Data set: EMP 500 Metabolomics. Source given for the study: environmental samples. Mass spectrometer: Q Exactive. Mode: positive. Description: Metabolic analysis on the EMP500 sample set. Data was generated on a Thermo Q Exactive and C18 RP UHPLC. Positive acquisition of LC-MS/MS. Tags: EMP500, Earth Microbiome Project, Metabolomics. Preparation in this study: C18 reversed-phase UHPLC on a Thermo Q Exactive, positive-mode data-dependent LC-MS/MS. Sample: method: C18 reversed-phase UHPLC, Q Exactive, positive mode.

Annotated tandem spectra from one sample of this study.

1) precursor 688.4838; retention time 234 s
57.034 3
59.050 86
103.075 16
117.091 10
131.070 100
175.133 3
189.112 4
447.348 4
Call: C33H70NO13+; most likely C33H66O13 as [M+NH4]+. No structure assigned. Class: Organooxygen compounds. Estimated probability 0.96.
Peak formulas, by exact mass: 59.050 C3H7O+; 103.075 C5H11O2+; 117.091 C6H13O2+; 131.070 C6H11O3+; 189.112 C9H17O4+
Ranked candidates for C33H66O13 [M+NH4]+: CC(O)COC(C)COC(C)COC(C)COC(C)COC(C)COC(C)COC(C)COC(C)COC(C)COC(C)C(=O)O (in silico), p=0.10; CC(O)COC(C)COC(C)COC(C)COC(C)COC(C)COC(C)COC(C)COC(C)COC(C)COCCC(=O)O, p=0.08; not listed, p=0.82

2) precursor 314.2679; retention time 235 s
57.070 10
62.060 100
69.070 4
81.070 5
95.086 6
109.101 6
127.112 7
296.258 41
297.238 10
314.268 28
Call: The ion is C18H36NO3+. Class: Organonitrogen compounds. Estimated probability 1.00.
Peak formulas, by exact mass: 57.070 C4H9+; 62.060 C2H8NO+; 69.070 C5H9+; 81.070 C6H9+; 95.086 C7H11+; 109.101 C8H13+; 127.112 C8H15O+; 296.258 C18H34NO2+ (loss of H2O); 314.268 C18H36NO3+ precursor

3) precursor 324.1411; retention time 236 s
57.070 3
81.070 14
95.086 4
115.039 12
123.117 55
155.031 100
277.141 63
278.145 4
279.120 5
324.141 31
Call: C14H23NNaO6+; most likely C14H23NO6 as [M+Na]+. No structure assigned. Class: Fatty Acyls. Estimated probability 0.97.
Peak formulas, by exact mass: 81.070 C6H9+; 95.086 C7H11+; 115.039 C5H7O3+; 123.117 C9H15+; 155.031 C5H8NaO4+; 279.120 C13H20NaO5+ (loss of CH3NO); 324.141 C14H23NNaO6+ precursor

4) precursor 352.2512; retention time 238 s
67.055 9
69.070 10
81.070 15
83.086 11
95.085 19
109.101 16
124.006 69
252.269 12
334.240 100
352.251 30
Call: C17H38NO4S+; most likely C17H37NO4S as [M+H]+. No structure assigned. Class: Organic sulfonic acids and derivatives. Estimated probability 0.95.
Peak formulas, by exact mass: 67.055 C5H7+; 69.070 C5H9+; 81.070 C6H9+; 83.086 C6H11+; 95.085 C7H11+; 109.101 C8H13+; 124.006 C2H6NO3S+; 252.269 C17H34N+ (loss of H4O4S); 334.240 C17H36NO3S+ (loss of H2O); 352.251 C17H38NO4S+ precursor
Ranked candidates for C17H37NO4S [M+H]+: Capnine, CC(C)CCCCCCCCCCCC(O)C(N)CS(=O)(=O)O, p=0.30; CCCCCCCCCCCCCCC(O)C(N)CS(=O)(=O)O (in silico), p=0.08; not listed, p=0.62

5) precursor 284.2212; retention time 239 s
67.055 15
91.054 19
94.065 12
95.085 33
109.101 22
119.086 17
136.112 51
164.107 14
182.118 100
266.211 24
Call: C16H30NO3+; most likely C16H29NO3 as [M+H]+. No structure assigned. Estimated probability 0.78.
Peak formulas, by exact mass: 67.055 C5H7+; 91.054 C7H7+; 94.065 C6H8N+; 95.085 C7H11+; 109.101 C8H13+; 119.086 C9H11+; 136.112 C9H14N+; 182.118 C10H16NO2+; 266.211 C16H28NO2+ (loss of H2O)

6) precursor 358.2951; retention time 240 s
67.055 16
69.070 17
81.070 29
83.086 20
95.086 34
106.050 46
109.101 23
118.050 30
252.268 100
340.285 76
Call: The ion is C20H40NO4+. Estimated probability 1.00.
Peak formulas, by exact mass: 67.055 C5H7+; 69.070 C5H9+; 81.070 C6H9+; 83.086 C6H11+; 95.086 C7H11+; 106.050 C3H8NO3+; 109.101 C8H13+; 118.050 C4H8NO3+; 252.268 C17H34N+; 340.285 C20H38NO3+ (loss of H2O)

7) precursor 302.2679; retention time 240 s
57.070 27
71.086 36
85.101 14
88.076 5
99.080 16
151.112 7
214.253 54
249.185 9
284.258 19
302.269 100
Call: C17H36NO3+; most likely C17H35NO3 as [M+H]+. No structure assigned. Estimated probability 0.91.
Peak formulas, by exact mass: 57.070 C4H9+; 71.086 C5H11+; 85.101 C6H13+; 88.076 C4H10NO+; 99.080 C6H11O+; 151.112 C10H15O+; 214.253 C14H32N+ (loss of C3H4O3); 284.258 C17H34NO2+ (loss of H2O); 302.269 C17H36NO3+ precursor
Ranked candidates for C17H35NO3 [M+H]+: 2,3-dihydroxy-N-tetradecylpropanamide, CCCCCCCCCCCCCCNC(=O)C(O)CO, p=0.18; not listed, p=0.82

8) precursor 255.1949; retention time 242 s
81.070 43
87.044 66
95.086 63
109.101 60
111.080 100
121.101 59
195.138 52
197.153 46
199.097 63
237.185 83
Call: C15H27O3+; most likely C15H26O3 as [M+H]+. No structure assigned. Estimated probability 1.00.
Peak formulas, by exact mass: 81.070 C6H9+; 87.044 C4H7O2+; 95.086 C7H11+; 109.101 C8H13+; 111.080 C7H11O+; 121.101 C9H13+; 195.138 C12H19O2+ (loss of C3H8O); 197.153 C12H21O2+ (loss of C3H6O); 237.185 C15H25O2+ (loss of H2O)
Ranked candidates for C15H26O3 [M+H]+: 6-Acetoxydihydrotheaspirane, CC(=O)OC1(C)CCCC(C)(C)C12CCC(C)O2, p=0.40; not listed, p=0.60

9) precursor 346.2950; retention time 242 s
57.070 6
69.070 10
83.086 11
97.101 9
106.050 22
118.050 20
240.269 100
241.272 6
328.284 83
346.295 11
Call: C19H40NO4+; most likely C19H39NO4 as [M+H]+. No structure assigned. Estimated probability 0.98.
Peak formulas, by exact mass: 57.070 C4H9+; 69.070 C5H9+; 83.086 C6H11+; 97.101 C7H13+; 106.050 C3H8NO3+; 118.050 C4H8NO3+; 240.269 C16H34N+; 328.284 C19H38NO3+ (loss of H2O); 346.295 C19H40NO4+ precursor

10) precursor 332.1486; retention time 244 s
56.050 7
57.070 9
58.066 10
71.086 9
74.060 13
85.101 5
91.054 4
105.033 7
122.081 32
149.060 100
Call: The ion is C18H22NO5+. Class: Benzene and substituted derivatives. Estimated probability 0.99.
Peak formulas, by exact mass: 57.070 C4H9+; 71.086 C5H11+; 85.101 C6H13+; 91.054 C7H7+; 105.033 C7H5O+; 149.060 C9H9O2+

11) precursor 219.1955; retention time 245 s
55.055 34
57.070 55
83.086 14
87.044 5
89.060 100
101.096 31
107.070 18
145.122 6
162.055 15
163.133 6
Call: The ion is C12H27O3+. Class: Organooxygen compounds. Estimated probability 1.00.
Peak formulas, by exact mass: 55.055 C4H7+; 57.070 C4H9+; 83.086 C6H11+; 87.044 C4H7O2+; 101.096 C6H13O+; 107.070 C4H11O3+; 145.122 C8H17O2+ (loss of C4H10O); 163.133 C8H19O3+ (loss of C4H8)

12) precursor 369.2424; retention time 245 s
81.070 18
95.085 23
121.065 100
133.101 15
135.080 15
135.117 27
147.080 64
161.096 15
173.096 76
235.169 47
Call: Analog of testolactone (CC12CCC3C(CC=C4CC(=O)C=CC43C)C1CCC(=O)O2); mass difference +68.0626, +C5H8. That gives C24H32O3 ([M+H]+). Treat the relationship as a lead only.
Peak formulas, by exact mass: 81.070 C6H9+; 95.085 C7H11+; 121.065 C8H9O+; 133.101 C10H13+; 135.080 C9H11O+; 147.080 C10H11O+; 161.096 C11H13O+; 173.096 C12H13O+; 235.169 C15H23O2+

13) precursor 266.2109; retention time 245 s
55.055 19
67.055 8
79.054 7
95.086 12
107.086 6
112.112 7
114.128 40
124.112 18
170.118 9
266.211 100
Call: The ion is C16H28NO2+. Estimated probability 0.99.
Peak formulas, by exact mass: 55.055 C4H7+; 67.055 C5H7+; 79.054 C6H7+; 95.086 C7H11+; 107.086 C8H11+; 112.112 C7H14N+; 114.128 C7H16N+; 124.112 C8H14N+; 170.118 C9H16NO2+ (loss of C7H12); 266.211 C16H28NO2+ precursor

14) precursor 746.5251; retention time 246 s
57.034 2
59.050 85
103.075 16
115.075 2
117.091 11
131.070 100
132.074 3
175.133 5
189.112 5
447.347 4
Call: C36H76NO14+; most likely C36H72O14 as [M+NH4]+. No structure assigned. Class: Organooxygen compounds. Estimated probability 0.94.
Peak formulas, by exact mass: 59.050 C3H7O+; 103.075 C5H11O2+; 117.091 C6H13O2+; 131.070 C6H11O3+; 175.133 C9H19O3+; 189.112 C9H17O4+
Ranked candidates for C36H72O14 [M+NH4]+: CC(O)COC(C)COC(C)COC(C)COC(C)COC(C)COC(C)COC(C)COC(C)COC(C)COC(C)COCCC(=O)O, p=0.16; not listed, p=0.84

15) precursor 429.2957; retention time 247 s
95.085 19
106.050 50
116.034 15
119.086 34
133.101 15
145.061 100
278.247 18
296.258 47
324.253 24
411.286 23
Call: C22H41N2O6+; most likely C22H40N2O6 as [M+H]+. No structure assigned. Estimated probability 0.93.
Peak formulas, by exact mass: 95.085 C7H11+; 106.050 C3H8NO3+; 116.034 C4H6NO3+; 119.086 C9H11+; 133.101 C10H13+; 145.061 C5H9N2O3+; 278.247 C18H32NO+; 296.258 C18H34NO2+; 324.253 C19H34NO3+; 411.286 C22H39N2O5+ (loss of H2O)

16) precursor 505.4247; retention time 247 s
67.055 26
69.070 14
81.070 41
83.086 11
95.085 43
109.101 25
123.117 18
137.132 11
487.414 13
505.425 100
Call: The ion is C32H57O4+. Estimated probability 0.99.
Peak formulas, by exact mass: 67.055 C5H7+; 69.070 C5H9+; 81.070 C6H9+; 83.086 C6H11+; 95.085 C7H11+; 109.101 C8H13+; 123.117 C9H15+; 137.132 C10H17+; 487.414 C32H55O3+ (loss of H2O); 505.425 C32H57O4+ precursor

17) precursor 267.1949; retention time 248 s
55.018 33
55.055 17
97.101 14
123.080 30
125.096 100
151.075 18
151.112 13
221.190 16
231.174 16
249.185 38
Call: The ion is C16H27O3+. Estimated probability 1.00.
Peak formulas, by exact mass: 55.018 C3H3O+; 55.055 C4H7+; 97.101 C7H13+; 123.080 C8H11O+; 125.096 C8H13O+; 151.075 C9H11O2+; 151.112 C10H15O+; 221.190 C15H25O+ (loss of CH2O2); 231.174 C16H23O+ (loss of 2 H2O); 249.185 C16H25O2+ (loss of H2O)

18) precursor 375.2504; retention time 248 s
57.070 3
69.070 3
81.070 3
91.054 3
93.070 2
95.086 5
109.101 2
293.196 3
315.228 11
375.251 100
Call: C21H36NaO4+; most likely C21H36O4 as [M+Na]+. No structure assigned. Estimated probability 0.91.
Peak formulas, by exact mass: 57.070 C4H9+; 69.070 C5H9+; 81.070 C6H9+; 91.054 C7H7+; 93.070 C7H9+; 95.086 C7H11+; 109.101 C8H13+; 315.228 C19H32NaO2+ (loss of C2H4O2); 375.251 C21H36NaO4+ precursor

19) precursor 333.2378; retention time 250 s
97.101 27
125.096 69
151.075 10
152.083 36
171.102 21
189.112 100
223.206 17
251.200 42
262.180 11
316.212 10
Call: Formula C16H32N2O5 ([M+H]+), rings plus double bonds: 2. No structure assigned.
Peak formulas, by exact mass: 97.101 C7H13+; 125.096 C8H13O+; 151.075 C9H11O2+; 152.083 C9H12O2+•; 171.102 C9H15O3+; 189.112 C9H17O4+; 223.206 C15H27O+; 262.180 C16H24NO2+ (loss of H9NO3); 316.212 C16H30NO5+ (loss of NH3)

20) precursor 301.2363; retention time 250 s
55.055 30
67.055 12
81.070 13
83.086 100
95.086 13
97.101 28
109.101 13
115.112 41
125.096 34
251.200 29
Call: C17H33O4+; most likely C17H32O4 as [M+H]+. No structure assigned. Estimated probability 0.93.
Peak formulas, by exact mass: 55.055 C4H7+; 67.055 C5H7+; 81.070 C6H9+; 83.086 C6H11+; 95.086 C7H11+; 97.101 C7H13+; 109.101 C8H13+; 115.112 C7H15O+; 125.096 C8H13O+; 251.200 C16H27O2+ (loss of CH6O2)

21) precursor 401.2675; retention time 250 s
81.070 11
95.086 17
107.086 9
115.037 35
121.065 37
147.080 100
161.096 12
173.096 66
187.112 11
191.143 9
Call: The ion is C25H37O4+. Class: Steroids and steroid derivatives. Estimated probability 1.00.
Peak formulas, by exact mass: 81.070 C6H9+; 95.086 C7H11+; 107.086 C8H11+; 121.065 C8H9O+; 147.080 C10H11O+; 161.096 C11H13O+; 173.096 C12H13O+; 187.112 C13H15O+; 191.143 C13H19O+

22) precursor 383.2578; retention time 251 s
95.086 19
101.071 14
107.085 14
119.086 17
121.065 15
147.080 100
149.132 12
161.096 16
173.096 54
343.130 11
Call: The ion is C25H35O3+. Class: Steroids and steroid derivatives. Estimated probability 1.00.
Peak formulas, by exact mass: 95.086 C7H11+; 107.085 C8H11+; 119.086 C9H11+; 121.065 C8H9O+; 147.080 C10H11O+; 149.132 C11H17+; 161.096 C11H13O+; 173.096 C12H13O+
Ranked candidates: COC(=O)CCC(C)C1CCC2C3=CCC4=CC(=O)C=CC4(C)C3CCC21C as [M+H]+, p=0.12; COC(=O)CCC(C)C1CCC2C3C(O)CC4=CC(=O)C=CC4(C)C3CCC12C as [M+H-H2O]+ (in silico), p=0.07; not listed, p=0.81

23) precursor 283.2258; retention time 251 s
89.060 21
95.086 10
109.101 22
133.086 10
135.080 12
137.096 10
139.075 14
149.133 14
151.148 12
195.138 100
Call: The ion is C17H31O3+. Estimated probability 1.00.
Peak formulas, by exact mass: 95.086 C7H11+; 109.101 C8H13+; 135.080 C9H11O+; 137.096 C9H13O+; 139.075 C8H11O2+; 149.133 C11H17+; 151.148 C11H19+; 195.138 C12H19O2+ (loss of C5H12O)

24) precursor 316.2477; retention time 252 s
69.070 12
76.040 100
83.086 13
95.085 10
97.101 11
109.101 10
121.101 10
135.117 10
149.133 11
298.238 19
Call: Level 3: related to the [M+H]+ ion of 3-hydroxyhexadecanoyl glycine, CCCCCCCCCCCCCC(O)CC(=O)NCC(=O)O, with -CH2 (-14.0157 Da). So [M+H]+ of C17H33NO4. Probably one CH2 fewer (demethylated form or lower homolog); the site is not known.
Peak formulas, by exact mass: 69.070 C5H9+; 76.040 C2H6NO2+; 83.086 C6H11+; 95.085 C7H11+; 97.101 C7H13+; 109.101 C8H13+; 121.101 C9H13+; 135.117 C10H15+; 149.133 C11H17+; 298.238 C17H32NO3+ (loss of H2O)

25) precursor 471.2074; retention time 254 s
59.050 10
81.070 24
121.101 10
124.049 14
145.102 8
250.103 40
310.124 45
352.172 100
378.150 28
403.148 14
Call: C29H28FN2O3+; most likely C29H27FN2O3 as [M+H]+. No structure assigned. Estimated probability 0.96.
Peak formulas, by exact mass: 59.050 C3H7O+; 81.070 C6H9+; 121.101 C9H13+; 250.103 C17H13FN+; 352.172 C22H23FNO2+
Ranked candidates for C29H27FN2O3 [M+H]+: CC(C)c1c(C(=O)Nc2ccccc2)c(-c2ccccc2)c(-c2ccc(F)cc2)n1CCC(=O)O (in silico), p=0.16; not listed, p=0.84

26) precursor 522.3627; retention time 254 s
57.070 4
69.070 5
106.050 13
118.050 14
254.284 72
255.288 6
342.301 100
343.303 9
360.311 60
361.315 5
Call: C26H52NO9+; most likely C26H51NO9 as [M+H]+. No structure assigned. Estimated probability 0.96.
Peak formulas, by exact mass: 57.070 C4H9+; 69.070 C5H9+; 106.050 C3H8NO3+; 118.050 C4H8NO3+; 254.284 C17H36N+; 342.301 C20H40NO3+; 360.311 C20H42NO4+

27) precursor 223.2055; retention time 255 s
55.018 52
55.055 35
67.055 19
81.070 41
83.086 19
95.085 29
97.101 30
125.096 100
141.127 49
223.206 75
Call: The ion is C15H27O+. Estimated probability 1.00.
Peak formulas, by exact mass: 55.018 C3H3O+; 55.055 C4H7+; 67.055 C5H7+; 81.070 C6H9+; 83.086 C6H11+; 95.085 C7H11+; 97.101 C7H13+; 125.096 C8H13O+ (loss of C7H14); 141.127 C9H17O+ (loss of C6H10); 223.206 C15H27O+ precursor

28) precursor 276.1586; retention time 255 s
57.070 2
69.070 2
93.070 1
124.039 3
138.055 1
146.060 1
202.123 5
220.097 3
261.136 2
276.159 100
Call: Tentative composition C16H22NO3+. Estimated probability 0.76.
Peak formulas, by exact mass: 57.070 C4H9+; 69.070 C5H9+; 93.070 C7H9+; 124.039 C6H6NO2+; 138.055 C7H8NO2+; 146.060 C9H8NO+; 202.123 C13H16NO+ (loss of C3H6O2); 220.097 C12H14NO3+ (loss of C4H8); 261.136 C15H19NO3+•; 276.159 C16H22NO3+ precursor

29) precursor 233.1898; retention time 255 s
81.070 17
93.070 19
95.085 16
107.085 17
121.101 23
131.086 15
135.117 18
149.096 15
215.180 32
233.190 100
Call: The ion is C16H25O+. Estimated probability 1.00.
Peak formulas, by exact mass: 81.070 C6H9+; 93.070 C7H9+; 95.085 C7H11+; 107.085 C8H11+; 121.101 C9H13+; 131.086 C10H11+; 135.117 C10H15+ (loss of C6H10O); 149.096 C10H13O+ (loss of C6H12); 215.180 C16H23+ (loss of H2O); 233.190 C16H25O+ precursor

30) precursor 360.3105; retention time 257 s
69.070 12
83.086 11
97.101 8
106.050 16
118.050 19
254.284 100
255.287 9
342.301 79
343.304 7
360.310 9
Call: The ion is C20H42NO4+. Estimated probability 0.99. Co-elutes with 26, which gives this ion as a fragment: possibly formed in the source.
Peak formulas, by exact mass: 69.070 C5H9+; 83.086 C6H11+; 97.101 C7H13+; 106.050 C3H8NO3+; 118.050 C4H8NO3+; 254.284 C17H36N+; 342.301 C20H40NO3+ (loss of H2O); 360.310 C20H42NO4+ precursor

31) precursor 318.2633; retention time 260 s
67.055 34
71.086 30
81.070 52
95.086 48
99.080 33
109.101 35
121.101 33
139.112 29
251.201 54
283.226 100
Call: C17H36NO4+; most likely C17H32O4 as [M+NH4]+. No structure assigned. Estimated probability 0.99.
Peak formulas, by exact mass: 67.055 C5H7+; 71.086 C5H11+; 81.070 C6H9+; 95.086 C7H11+; 99.080 C6H11O+; 109.101 C8H13+; 121.101 C9H13+; 139.112 C9H15O+; 251.201 C16H27O2+ (loss of CH9NO2); 283.226 C17H31O3+ (loss of H2O + NH3)

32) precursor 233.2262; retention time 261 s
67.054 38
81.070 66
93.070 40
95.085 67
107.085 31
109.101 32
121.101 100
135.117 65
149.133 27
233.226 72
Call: The ion is C17H29+. Estimated probability 1.00.
Peak formulas, by exact mass: 67.054 C5H7+; 81.070 C6H9+; 93.070 C7H9+; 95.085 C7H11+; 107.085 C8H11+; 109.101 C8H13+; 121.101 C9H13+; 135.117 C10H15+ (loss of C7H14); 149.133 C11H17+ (loss of C6H12); 233.226 C17H29+ precursor
Ranked candidates for C17H30O [M+H-H2O]+: heptadeca-7,9,12-trien-6-ol, CCCCC=CCC=CC=CC(O)CCCCC, p=0.11; C=CCCCCCC(O)C=CC=CCCCCC (in silico), p=0.04; not listed, p=0.85

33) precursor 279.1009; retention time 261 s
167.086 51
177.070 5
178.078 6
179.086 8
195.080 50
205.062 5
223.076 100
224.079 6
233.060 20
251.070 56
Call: C18H15O3+; most likely C18H14O3 as [M+H]+. No structure assigned. Estimated probability 0.97.
Peak formulas, by exact mass: 167.086 C13H11+; 177.070 C14H9+; 179.086 C14H11+; 195.080 C14H11O+ (loss of C4H4O2); 223.076 C15H11O2+ (loss of C3H4O); 233.060 C16H9O2+ (loss of C2H6O); 251.070 C16H11O3+ (loss of C2H4)
Ranked candidates for C18H14O3 [M+H]+: 2-ethoxy-3-phenylnaphthalene-1,4-dione, CCOC1=C(c2ccccc2)C(=O)c2ccccc2C1=O, p=0.34; 2-ethoxy-6-phenylnaphthalene-1,4-dione, CCOC1=CC(=O)c2cc(-c3ccccc3)ccc2C1=O, p=0.12; 2-(4-ethoxyphenyl)naphthalene-1,4-dione, CCOc1ccc(C2=CC(=O)c3ccccc3C2=O)cc1, p=0.05; 2-ethoxy-5-phenylnaphthalene-1,4-dione, CCOC1=CC(=O)c2c(cccc2-c2ccccc2)C1=O, p=0.03; not listed, p=0.46

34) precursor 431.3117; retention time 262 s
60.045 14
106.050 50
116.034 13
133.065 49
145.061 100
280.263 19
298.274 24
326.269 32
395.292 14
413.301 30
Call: C22H43N2O6+; most likely C22H42N2O6 as [M+H]+. No structure assigned. Class: Carboxylic acids and derivatives. Estimated probability 0.96.
Peak formulas, by exact mass: 60.045 C2H6NO+; 106.050 C3H8NO3+; 116.034 C4H6NO3+; 133.065 C9H9O+; 145.061 C5H9N2O3+; 280.263 C18H34NO+; 298.274 C18H36NO2+; 326.269 C19H36NO3+; 395.292 C22H39N2O4+ (loss of 2 H2O); 413.301 C22H41N2O5+ (loss of H2O)
Ranked candidates for C22H42N2O6 [M+H]+: N-3-hydroxy-13-methyl-hexadecanoyl glycyl-serine, CC(C)CCCCCCCCCCCC(O)CC(=O)NCC(=O)NC(CO)C(=O)O, p=0.30; CCCCCCCCCCCCCCC(O)CC(=O)NCC(=O)NC(CO)C(=O)O (in silico), p=0.03; CCCC(C)CCCCCCCCCC(O)CC(=O)NCC(=O)NC(CO)C(=O)O, p=0.03; not listed, p=0.64

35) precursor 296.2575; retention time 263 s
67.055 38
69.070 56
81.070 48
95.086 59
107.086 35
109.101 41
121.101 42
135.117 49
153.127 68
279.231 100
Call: The ion is C18H34NO2+. Estimated probability 1.00.
Peak formulas, by exact mass: 67.055 C5H7+; 69.070 C5H9+; 81.070 C6H9+; 95.086 C7H11+; 107.086 C8H11+; 109.101 C8H13+; 121.101 C9H13+; 135.117 C10H15+; 153.127 C10H17O+; 279.231 C18H31O2+ (loss of NH3)

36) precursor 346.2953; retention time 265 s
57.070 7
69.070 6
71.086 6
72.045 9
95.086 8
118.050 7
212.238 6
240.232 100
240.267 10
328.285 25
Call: C19H40NO4+; most likely C19H39NO4 as [M+H]+. No structure assigned. Estimated probability 0.97.
Peak formulas, by exact mass: 57.070 C4H9+; 69.070 C5H9+; 71.086 C5H11+; 72.045 C3H6NO+; 95.086 C7H11+; 118.050 C4H8NO3+; 212.238 C14H30N+; 240.232 C15H30NO+; 240.267 C16H34N+; 328.285 C19H38NO3+ (loss of H2O)

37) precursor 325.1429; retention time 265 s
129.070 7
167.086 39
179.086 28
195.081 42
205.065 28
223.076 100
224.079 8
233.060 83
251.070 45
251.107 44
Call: C20H21O4+; most likely C20H20O4 as [M+H]+. No structure assigned. Estimated probability 0.98.
Peak formulas, by exact mass: 129.070 C10H9+; 167.086 C13H11+; 179.086 C14H11+; 195.081 C14H11O+; 205.065 C15H9O+; 223.076 C15H11O2+; 251.070 C16H11O3+ (loss of C4H10O); 251.107 C17H15O2+ (loss of C3H6O2)
Ranked candidates for C20H20O4 [M+H]+: diethyl (E)-2,3-diphenylbut-2-enedioate, CCOC(=O)C(=C(C(=O)OCC)c1ccccc1)c1ccccc1, p=0.34; not listed, p=0.66

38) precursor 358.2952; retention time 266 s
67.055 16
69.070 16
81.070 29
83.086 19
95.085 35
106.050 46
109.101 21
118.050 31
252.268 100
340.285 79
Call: The ion is C20H40NO4+. Estimated probability 1.00.
Peak formulas, by exact mass: 67.055 C5H7+; 69.070 C5H9+; 81.070 C6H9+; 83.086 C6H11+; 95.085 C7H11+; 106.050 C3H8NO3+; 109.101 C8H13+; 118.050 C4H8NO3+; 252.268 C17H34N+; 340.285 C20H38NO3+ (loss of H2O)
